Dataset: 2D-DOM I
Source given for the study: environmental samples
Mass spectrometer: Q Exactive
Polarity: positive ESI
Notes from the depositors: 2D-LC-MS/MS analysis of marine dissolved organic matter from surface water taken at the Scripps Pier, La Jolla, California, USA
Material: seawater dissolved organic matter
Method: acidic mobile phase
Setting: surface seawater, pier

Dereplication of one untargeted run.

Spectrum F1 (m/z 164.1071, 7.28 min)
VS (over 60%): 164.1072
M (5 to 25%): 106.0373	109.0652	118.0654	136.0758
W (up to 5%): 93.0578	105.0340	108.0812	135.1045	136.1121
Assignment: Likely formula C10H13NO ([M+H]+, ion C10H14NO+).
Peaks: 93.0578 C6H7N+•; 105.0340 C7H5O+; 108.0812 C7H10N+; 109.0652 C7H9O+; 118.0654 C8H8N+; 135.1045 C9H13N+•; 136.0758 C8H10NO+; 136.1121 C9H14N+; 164.1072 C10H14NO+ (precursor)

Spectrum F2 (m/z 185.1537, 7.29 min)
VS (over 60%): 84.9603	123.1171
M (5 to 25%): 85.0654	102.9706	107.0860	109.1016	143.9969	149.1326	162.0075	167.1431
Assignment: Likely formula C11H20O2 ([M+H]+, ion C11H21O2+).
Chance of each structure for C11H20O2 [M+H]+: 0.06 delta-Undecalactone, CCCCCCC1CCCC(=O)O1; 0.05 1-(2-hydroxy-2,6,6-trimethylcyclohexyl)ethanone, CC(=O)C1C(C)(C)CCCC1(C)O; 0.89 something else
Peaks: 85.0654 C5H9O+; 107.0860 C8H11+; 109.1016 C8H13+; 123.1171 C9H15+; 149.1326 C11H17+; 167.1431 C11H19O+

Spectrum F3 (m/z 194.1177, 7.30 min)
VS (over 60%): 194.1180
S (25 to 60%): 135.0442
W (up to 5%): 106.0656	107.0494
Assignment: The ion is C11H16NO2+.
Peaks: 106.0656 C7H8N+; 107.0494 C7H7O+; 135.0442 C8H7O2+; 194.1180 C11H16NO2+ (precursor)

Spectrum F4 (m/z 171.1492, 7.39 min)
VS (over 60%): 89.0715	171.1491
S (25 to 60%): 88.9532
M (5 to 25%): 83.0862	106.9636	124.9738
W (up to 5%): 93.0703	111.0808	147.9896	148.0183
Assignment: Likely formula C9H18N2O ([M+H]+, ion C9H19N2O+).
Peaks: 83.0862 C6H11+; 89.0715 C3H9N2O+; 93.0703 C7H9+; 111.0808 C7H11O+; 171.1491 C9H19N2O+ (precursor)

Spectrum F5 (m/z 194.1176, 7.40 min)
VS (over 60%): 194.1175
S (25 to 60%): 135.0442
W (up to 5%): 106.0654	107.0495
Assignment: The ion is C11H16NO2+.
Peaks: 106.0654 C7H8N+; 107.0495 C7H7O+; 135.0442 C8H7O2+; 194.1175 C11H16NO2+ (precursor)
